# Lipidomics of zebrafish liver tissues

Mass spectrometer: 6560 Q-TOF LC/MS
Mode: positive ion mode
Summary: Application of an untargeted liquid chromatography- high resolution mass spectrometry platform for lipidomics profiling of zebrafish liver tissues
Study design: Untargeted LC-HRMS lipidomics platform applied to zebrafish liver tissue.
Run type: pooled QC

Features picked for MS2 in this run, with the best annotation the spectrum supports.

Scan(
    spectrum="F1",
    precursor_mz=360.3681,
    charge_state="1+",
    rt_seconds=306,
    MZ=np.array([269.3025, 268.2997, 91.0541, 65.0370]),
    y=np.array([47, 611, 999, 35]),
    ann=["", "C18H38N+ loss of C7H8", "C7H7+", ""]
)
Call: [M]+ of C25H46N: Cetalkonium, CCCCCCCCCCCCCCCC[N+](C)(C)Cc1ccccc1, or an isomer much like it. Class: Benzene and substituted derivatives.
Ranked candidates for C25H46N [M]+: Cetalkonium, CCCCCCCCCCCCCCCC[N+](C)(C)Cc1ccccc1, p=48% | other, p=52%

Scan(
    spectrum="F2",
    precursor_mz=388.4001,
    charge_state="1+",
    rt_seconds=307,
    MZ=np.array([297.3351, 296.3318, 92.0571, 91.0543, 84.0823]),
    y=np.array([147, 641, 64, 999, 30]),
    ann=["", "C20H42N+ loss of C7H8", "", "C7H7+", ""]
)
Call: [M]+ of C27H50N: N-Benzyldimethylstearyl ammonium, CCCCCCCCCCCCCCCCCC[N+](C)(C)Cc1ccccc1, or an isomer much like it.
Ranked candidates for C27H50N [M]+: N-Benzyldimethylstearyl ammonium, CCCCCCCCCCCCCCCCCC[N+](C)(C)Cc1ccccc1, p=96% | other, p=4%

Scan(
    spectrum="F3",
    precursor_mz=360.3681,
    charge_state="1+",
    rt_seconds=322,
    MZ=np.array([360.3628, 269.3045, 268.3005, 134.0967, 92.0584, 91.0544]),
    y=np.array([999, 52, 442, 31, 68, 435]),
    ann=["C25H46N+ precursor", "", "C18H38N+ loss of C7H8", "C9H12N+", "", "C7H7+"]
)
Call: [M]+ of C25H46N: Cetalkonium, CCCCCCCCCCCCCCCC[N+](C)(C)Cc1ccccc1, or an isomer much like it. Class: Benzene and substituted derivatives.
Ranked candidates for C25H46N [M]+: Cetalkonium, CCCCCCCCCCCCCCCC[N+](C)(C)Cc1ccccc1, p=48% | other, p=52%

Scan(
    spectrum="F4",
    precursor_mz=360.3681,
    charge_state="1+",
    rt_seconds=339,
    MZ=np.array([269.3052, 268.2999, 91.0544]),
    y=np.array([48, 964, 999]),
    ann=["", "C18H38N+ loss of C7H8", "C7H7+"]
)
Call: [M]+ of C25H46N: Cetalkonium, CCCCCCCCCCCCCCCC[N+](C)(C)Cc1ccccc1, or an isomer much like it. Class: Benzene and substituted derivatives.
Ranked candidates for C25H46N [M]+: Cetalkonium, CCCCCCCCCCCCCCCC[N+](C)(C)Cc1ccccc1, p=48% | other, p=52%

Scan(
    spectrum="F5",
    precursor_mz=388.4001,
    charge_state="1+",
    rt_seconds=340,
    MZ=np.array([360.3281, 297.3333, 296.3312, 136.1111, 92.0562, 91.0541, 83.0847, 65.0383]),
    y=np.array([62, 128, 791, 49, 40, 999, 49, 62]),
    ann=["", "", "C20H42N+ loss of C7H8", "C9H14N+", "", "C7H7+", "C6H11+", "C5H5+"]
)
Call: [M]+ of C27H50N: N-Benzyldimethylstearyl ammonium, CCCCCCCCCCCCCCCCCC[N+](C)(C)Cc1ccccc1, or an isomer much like it. Class: Benzene and substituted derivatives.
Ranked candidates for C27H50N [M]+: N-Benzyldimethylstearyl ammonium, CCCCCCCCCCCCCCCCCC[N+](C)(C)Cc1ccccc1, p=96% | other, p=4%

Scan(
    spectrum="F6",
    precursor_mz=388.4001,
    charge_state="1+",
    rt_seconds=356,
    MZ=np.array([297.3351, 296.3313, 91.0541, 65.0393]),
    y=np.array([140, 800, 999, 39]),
    ann=["", "C20H42N+ loss of C7H8", "C7H7+", ""]
)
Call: [M]+ of C27H50N: N-Benzyldimethylstearyl ammonium, CCCCCCCCCCCCCCCCCC[N+](C)(C)Cc1ccccc1, or an isomer much like it. Class: Benzene and substituted derivatives.
Ranked candidates for C27H50N [M]+: N-Benzyldimethylstearyl ammonium, CCCCCCCCCCCCCCCCCC[N+](C)(C)Cc1ccccc1, p=96% | other, p=4%

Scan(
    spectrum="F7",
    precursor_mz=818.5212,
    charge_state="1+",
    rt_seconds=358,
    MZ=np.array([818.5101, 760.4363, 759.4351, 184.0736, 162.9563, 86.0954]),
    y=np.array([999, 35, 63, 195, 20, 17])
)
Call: No confident match or formula.

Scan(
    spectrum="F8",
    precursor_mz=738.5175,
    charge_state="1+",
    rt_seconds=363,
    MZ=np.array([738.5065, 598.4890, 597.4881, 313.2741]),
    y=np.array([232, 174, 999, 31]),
    ann=["C41H73NO8P+ precursor", "", "C39H65O4+", ""]
)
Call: Composition C41H73NO8P+; not identified further. Class: Glycerophospholipids.

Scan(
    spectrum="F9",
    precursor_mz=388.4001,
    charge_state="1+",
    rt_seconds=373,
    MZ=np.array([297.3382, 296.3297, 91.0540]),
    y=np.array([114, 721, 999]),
    ann=["", "C20H42N+ loss of C7H8", "C7H7+"]
)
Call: [M]+ of C27H50N: N-Benzyldimethylstearyl ammonium, CCCCCCCCCCCCCCCCCC[N+](C)(C)Cc1ccccc1, or an isomer much like it.
Ranked candidates for C27H50N [M]+: N-Benzyldimethylstearyl ammonium, CCCCCCCCCCCCCCCCCC[N+](C)(C)Cc1ccccc1, p=96% | other, p=4%

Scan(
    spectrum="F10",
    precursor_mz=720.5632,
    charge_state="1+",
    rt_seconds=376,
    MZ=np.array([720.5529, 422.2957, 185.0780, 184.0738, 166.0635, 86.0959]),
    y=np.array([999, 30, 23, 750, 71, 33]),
    ann=["C39H79NO8P+ precursor", "", "", "C5H15NO4P+", "C5H13NO3P+", "C5H12N+"]
)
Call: Level 3: PC 31:0 | C39H78NO8P | [M+H]+. Only the total of carbons and double bonds is known.

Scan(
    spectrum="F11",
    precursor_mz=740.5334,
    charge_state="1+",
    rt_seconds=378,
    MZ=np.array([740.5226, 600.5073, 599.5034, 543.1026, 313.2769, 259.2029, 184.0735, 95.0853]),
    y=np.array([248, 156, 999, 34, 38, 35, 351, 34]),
    ann=["C41H75NO8P+ precursor", "", "C39H67O4+", "", "", "", "C5H15NO4P+", ""]
)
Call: C41H75NO8P+; most likely C41H74NO8P as [M+H]+. No structure assigned. Class: Glycerophospholipids.

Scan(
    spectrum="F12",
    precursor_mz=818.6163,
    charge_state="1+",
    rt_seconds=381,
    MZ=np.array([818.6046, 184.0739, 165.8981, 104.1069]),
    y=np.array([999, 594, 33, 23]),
    ann=["C48H85NO7P+ precursor", "C5H15NO4P+", "", ""]
)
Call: ether phosphatidylcholine; PC O-40:7; C48H84NO7P; [M+H]+.

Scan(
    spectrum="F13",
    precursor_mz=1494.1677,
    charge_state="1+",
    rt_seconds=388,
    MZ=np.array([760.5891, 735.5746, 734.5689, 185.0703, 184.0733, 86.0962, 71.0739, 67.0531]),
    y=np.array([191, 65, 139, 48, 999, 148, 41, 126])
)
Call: No confident match or formula.

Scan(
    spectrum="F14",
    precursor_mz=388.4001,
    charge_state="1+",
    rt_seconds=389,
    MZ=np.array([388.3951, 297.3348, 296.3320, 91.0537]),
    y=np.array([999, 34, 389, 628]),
    ann=["C27H50N+ precursor", "", "C20H42N+ loss of C7H8", "C7H7+"]
)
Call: [M]+ of C27H50N: N-Benzyldimethylstearyl ammonium, CCCCCCCCCCCCCCCCCC[N+](C)(C)Cc1ccccc1, or an isomer much like it. Class: Benzene and substituted derivatives.
Ranked candidates for C27H50N [M]+: N-Benzyldimethylstearyl ammonium, CCCCCCCCCCCCCCCCCC[N+](C)(C)Cc1ccccc1, p=96% | other, p=4%

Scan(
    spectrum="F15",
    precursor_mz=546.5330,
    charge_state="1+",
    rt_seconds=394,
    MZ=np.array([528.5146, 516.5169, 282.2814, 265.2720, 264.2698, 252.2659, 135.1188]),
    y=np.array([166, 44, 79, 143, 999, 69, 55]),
    ann=["C36H66NO+ loss of H2O", "", "", "", "C18H34N+", "", ""]
)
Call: C36H68NO2+; most likely C36H69NO3 as [M+H-H2O]+. No structure assigned. Class: Sphingolipids.

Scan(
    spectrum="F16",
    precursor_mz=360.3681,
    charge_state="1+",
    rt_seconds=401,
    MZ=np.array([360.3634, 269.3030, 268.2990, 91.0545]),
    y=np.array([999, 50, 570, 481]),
    ann=["C25H46N+ precursor", "", "C18H38N+ loss of C7H8", "C7H7+"]
)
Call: [M]+ of C25H46N: Cetalkonium, CCCCCCCCCCCCCCCC[N+](C)(C)Cc1ccccc1, or an isomer much like it. Class: Benzene and substituted derivatives.
Ranked candidates for C25H46N [M]+: Cetalkonium, CCCCCCCCCCCCCCCC[N+](C)(C)Cc1ccccc1, p=48% | other, p=52%

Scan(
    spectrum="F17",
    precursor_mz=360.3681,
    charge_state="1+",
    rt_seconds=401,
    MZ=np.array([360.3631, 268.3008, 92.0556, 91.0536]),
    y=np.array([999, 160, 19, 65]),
    ann=["C25H46N+ precursor", "C18H38N+ loss of C7H8", "", "C7H7+"]
)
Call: [M]+ of C25H46N: Cetalkonium, CCCCCCCCCCCCCCCC[N+](C)(C)Cc1ccccc1, or an isomer much like it. Class: Benzene and substituted derivatives.
Ranked candidates for C25H46N [M]+: Cetalkonium, CCCCCCCCCCCCCCCC[N+](C)(C)Cc1ccccc1, p=48% | other, p=52%

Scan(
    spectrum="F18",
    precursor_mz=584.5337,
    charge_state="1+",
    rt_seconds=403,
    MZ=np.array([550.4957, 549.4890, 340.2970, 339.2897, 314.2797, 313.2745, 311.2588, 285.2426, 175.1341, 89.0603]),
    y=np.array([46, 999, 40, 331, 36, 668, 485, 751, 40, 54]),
    ann=["", "C35H65O4+ loss of H2O + NH3", "", "C21H39O3+", "", "C19H37O3+", "C19H35O3+", "C17H33O3+", "", ""]
)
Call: C35H70NO5+; most likely C35H66O5 as [M+NH4]+. No structure assigned. Class: Glycerolipids.

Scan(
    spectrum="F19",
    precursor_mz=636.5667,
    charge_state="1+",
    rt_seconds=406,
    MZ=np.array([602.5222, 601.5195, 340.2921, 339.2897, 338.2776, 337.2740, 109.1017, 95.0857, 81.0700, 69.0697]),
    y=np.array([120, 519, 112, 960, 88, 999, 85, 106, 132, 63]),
    ann=["", "C39H69O4+ loss of H2O + NH3", "", "C21H39O3+", "", "C21H37O3+", "C8H13+", "C7H11+", "C6H9+", "C5H9+"]
)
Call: C39H74NO5+; most likely C39H70O5 as [M+NH4]+. No structure assigned. Class: Glycerolipids.

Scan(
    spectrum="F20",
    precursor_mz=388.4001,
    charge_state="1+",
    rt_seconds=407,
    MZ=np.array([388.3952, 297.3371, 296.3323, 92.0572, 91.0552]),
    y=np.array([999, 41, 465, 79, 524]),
    ann=["C27H50N+ precursor", "", "C20H42N+ loss of C7H8", "", "C7H7+"]
)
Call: [M]+ of C27H50N: N-Benzyldimethylstearyl ammonium, CCCCCCCCCCCCCCCCCC[N+](C)(C)Cc1ccccc1, or an isomer much like it. Class: Benzene and substituted derivatives.
Ranked candidates for C27H50N [M]+: N-Benzyldimethylstearyl ammonium, CCCCCCCCCCCCCCCCCC[N+](C)(C)Cc1ccccc1, p=96% | other, p=4%
